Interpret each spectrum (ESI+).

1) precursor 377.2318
377.232,11 [precursor]; 359.221,17 [C22H31O4+ loss of H2O]; 237.112,100 [C13H17O4+]; 219.101,71 [C13H15O3+]; 201.091,5 [C13H13O2+]; 191.106,8 [C12H15O2+]; 177.091,13 [C11H13O2+]; 135.117,5 [C10H15+]; 135.080,6 [C9H11O+]; 123.117,7 [C9H15+]
Annotation: Ion formula C22H33O5+; adduct and structure open. Energy setting: 27.5.

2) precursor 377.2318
377.231,18 [precursor]; 359.221,19 [C22H31O4+ loss of H2O]; 255.065,14; 237.112,100 [C13H17O4+]; 219.101,73 [C13H15O3+]; 195.029,27 [C9H7O5+]; 177.091,13 [C11H13O2+]; 153.054,9 [C8H9O3+]; 69.071,9 [C5H9+]; 57.071,9 [C4H9+]
Annotation: Ion formula C22H33O5+; adduct and structure open. Energy setting: 27.5.

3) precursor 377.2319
359.221,35 [C22H31O4+ loss of H2O]; 237.112,100 [C13H17O4+]; 219.101,52 [C13H15O3+]; 177.091,11 [C11H13O2+]; 177.055,9 [C10H9O3+]; 135.117,7 [C10H15+]; 123.117,22 [C9H15+]; 107.086,5 [C8H11+]; 93.070,5 [C7H9+]; 81.070,6 [C6H9+]
Annotation: Ion formula C22H33O5+; adduct and structure open. Energy setting: 27.5.

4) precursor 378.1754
199.096,53 [C10H15O4+]; 181.086,86 [C10H13O3+]; 163.075,100 [C10H11O2+]; 135.080,47 [C9H11O+]; 117.070,10 [C9H9+]; 107.086,34 [C8H11+]; 93.070,11 [C7H9+]; 91.055,13 [C7H7+]; 85.029,12 [C4H5O2+]; 79.055,11 [C6H7+]
Annotation: Ion C16H28NO9+, likely [M+NH4]+ of C16H24O9; structure open. Likely class: Prenol lipids. Energy setting: 27.5.

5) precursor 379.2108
343.190,55 [C21H27O4+ loss of 2 H2O]; 317.210,33 [C20H29O3+ loss of CH2O3]; 275.127,30; 273.221,37 [C19H29O+]; 229.122,45 [C15H17O2+]; 175.112,100 [C12H15O+]; 173.096,67 [C12H13O+]; 147.117,30 [C11H15+]; 105.070,41 [C8H9+]; 69.071,67 [C5H9+]
Annotation: Ion formula C21H31O6+; adduct and structure open. Energy setting: 27.5.

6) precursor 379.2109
379.209,30 [precursor]; 361.200,69 [C21H29O5+ loss of H2O]; 343.190,60 [C21H27O4+ loss of 2 H2O]; 239.091,100 [C12H15O5+]; 221.081,60 [C12H13O4+]; 203.071,22 [C12H11O3+]; 179.070,25 [C10H11O3+]; 123.117,33 [C9H15+]; 121.101,34 [C9H13+]; 69.034,23 [C4H5O+]
Annotation: Ion C21H31O6+, likely [M+H]+ of C21H30O6; structure open. Energy setting: 27.5.

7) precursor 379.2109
379.212,24 [precursor]; 361.201,62 [C21H29O5+ loss of H2O]; 343.190,49 [C21H27O4+ loss of 2 H2O]; 239.091,100 [C12H15O5+]; 221.080,59 [C12H13O4+]; 179.070,23 [C10H11O3+]; 149.059,22 [C9H9O2+]; 123.117,29 [C9H15+]; 121.101,23 [C9H13+]; 69.034,22 [C4H5O+]
Annotation: Ion C21H31O6+, likely [M+H]+ of C21H30O6; structure open. Energy setting: 27.5.

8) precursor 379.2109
227.091,12 [C11H15O5+]; 225.075,13 [C11H13O5+]; 223.096,15 [C12H15O4+]; 205.086,17 [C12H13O3+]; 163.112,13 [C11H15O+]; 135.117,100 [C10H15+]; 121.101,12 [C9H13+]; 107.086,23 [C8H11+]; 93.070,27 [C7H9+]; 69.071,37 [C5H9+]
Annotation: Ion formula C21H31O6+; adduct and structure open. Energy setting: 27.5.

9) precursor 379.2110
343.189,19 [C21H27O4+ loss of 2 H2O]; 257.047,20; 239.037,18; 223.096,24 [C12H15O4+]; 205.086,25 [C12H13O3+]; 193.049,90 [C10H9O4+]; 135.117,100 [C10H15+]; 107.086,31 [C8H11+]; 93.070,33 [C7H9+]; 69.071,56 [C5H9+]
Annotation: Ion formula C21H31O6+; adduct and structure open. Energy setting: 27.5.

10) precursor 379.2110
379.211,29 [precursor]; 361.201,67 [C21H29O5+ loss of H2O]; 343.190,51 [C21H27O4+ loss of 2 H2O]; 315.195,19 [C20H27O3+ loss of CH2O2 + H2O]; 239.091,100 [C12H15O5+]; 221.081,53 [C12H13O4+]; 179.070,23 [C10H11O3+]; 123.117,26 [C9H15+]; 121.101,25 [C9H13+]; 69.034,19 [C4H5O+]
Annotation: Ion C21H31O6+, likely [M+H]+ of C21H30O6; structure open. Energy setting: 27.5.

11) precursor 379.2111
361.201,44 [C21H29O5+ loss of H2O]; 343.190,54 [C21H27O4+ loss of 2 H2O]; 325.179,20 [C21H25O3+ loss of 3 H2O]; 227.091,31 [C11H15O5+]; 223.096,14 [C12H15O4+]; 135.117,100 [C10H15+]; 121.101,26 [C9H13+]; 107.086,58 [C8H11+]; 93.070,58 [C7H9+]; 91.055,14 [C7H7+]
Annotation: Ion formula C21H31O6+; adduct and structure open. Energy setting: 27.5.

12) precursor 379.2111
379.212,18 [precursor]; 361.201,67 [C21H29O5+ loss of H2O]; 343.190,42 [C21H27O4+ loss of 2 H2O]; 239.091,100 [C12H15O5+]; 221.081,49 [C12H13O4+]; 203.070,17 [C12H11O3+]; 179.070,17 [C10H11O3+]; 149.060,15 [C9H9O2+]; 123.117,27 [C9H15+]; 121.101,26 [C9H13+]
Annotation: Ion C21H31O6+, likely [M+H]+ of C21H30O6; structure open. Energy setting: 27.5.

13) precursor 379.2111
343.190,41 [C21H27O4+ loss of 2 H2O]; 293.138,31 [C16H21O5+ loss of C5H10O]; 275.127,35 [C16H19O4+]; 273.221,43 [C19H29O+]; 229.122,49 [C15H17O2+]; 175.112,100 [C12H15O+]; 173.096,73 [C12H13O+]; 105.070,42 [C8H9+]; 83.013,28 [C4H3O2+]; 69.071,72 [C5H9+]
Annotation: Ion formula C21H31O6+; adduct and structure open. Energy setting: 27.5.

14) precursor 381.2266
345.205,37 [C21H29O4+ loss of 2 H2O]; 223.096,100 [C12H15O4+]; 205.086,68 [C12H13O3+]; 177.091,12 [C11H13O2+]; 163.075,10 [C10H11O2+]; 162.068,5; 135.117,10 [C10H15+]; 123.117,6 [C9H15+]; 107.086,8 [C8H11+]; 93.070,7 [C7H9+]
Annotation: Ion C21H33O6+, likely [M+H]+ of C21H32O6; structure open. Energy setting: 27.5.

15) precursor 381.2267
345.206,100 [C21H29O4+ loss of 2 H2O]; 327.196,9 [C21H27O3+ loss of 3 H2O]; 289.143,13; 261.112,18; 237.112,22 [C13H17O4+]; 223.096,25 [C12H15O4+]; 219.101,20 [C13H15O3+]; 205.086,34 [C12H13O3+]; 177.091,9 [C11H13O2+]; 93.070,14 [C7H9+]
Annotation: Ion formula C21H33O6+; adduct and structure open. Energy setting: 27.5.

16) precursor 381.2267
363.216,5 [C21H31O5+ loss of H2O]; 345.206,14 [C21H29O4+ loss of 2 H2O]; 223.096,100 [C12H15O4+]; 205.086,58 [C12H13O3+]; 177.091,12 [C11H13O2+]; 163.075,6 [C10H11O2+]; 135.081,4 [C9H11O+]
Annotation: Ion formula C21H33O6+; adduct and structure open. Energy setting: 27.5.

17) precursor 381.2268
345.206,100 [C21H29O4+ loss of 2 H2O]; 289.142,11; 261.112,18; 237.112,16 [C13H17O4+]; 223.096,22 [C12H15O4+]; 219.101,18 [C13H15O3+]; 205.086,29 [C12H13O3+]; 173.096,9 [C12H13O+]; 93.070,15 [C7H9+]; 67.055,8 [C5H7+]
Annotation: Ion formula C21H33O6+; adduct and structure open. Energy setting: 27.5.

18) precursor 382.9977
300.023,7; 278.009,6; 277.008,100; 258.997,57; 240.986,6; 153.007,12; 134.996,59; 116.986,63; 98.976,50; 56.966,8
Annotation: Not annotated. Energy setting: 27.5.

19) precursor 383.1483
323.127,96 [C20H19O4+ loss of C2H4O2]; 291.101,100 [C19H15O3+ loss of C3H8O3]; 263.107,26 [C18H15O2+]; 248.083,32 [C17H12O2+•]; 231.080,37 [C17H11O+]; 203.085,29 [C16H11+]; 161.060,36 [C10H9O2+]; 137.060,97 [C8H9O2+]; 109.101,56 [C8H13+]; 67.055,72 [C5H7+]
Annotation: Ion formula C22H23O6+; adduct and structure open. Energy setting: 27.5.

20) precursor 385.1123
319.080,16 [C16H15O7+ loss of CH6O3]; 277.070,18 [C14H13O6+]; 275.091,100 [C15H15O5+]; 260.068,30 [C14H12O5+•]; 257.080,18 [C15H13O4+]; 247.060,17 [C13H11O5+]; 219.065,27 [C12H11O4+]; 191.070,26 [C11H11O3+]; 147.044,15 [C9H7O2+]; 131.049,21 [C9H7O+]
Annotation: Ion formula probably C17H21O10+. Energy setting: 27.5.

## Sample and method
Study organism: Hypericum longistylum
MS platform: Q Exactive
Dataset: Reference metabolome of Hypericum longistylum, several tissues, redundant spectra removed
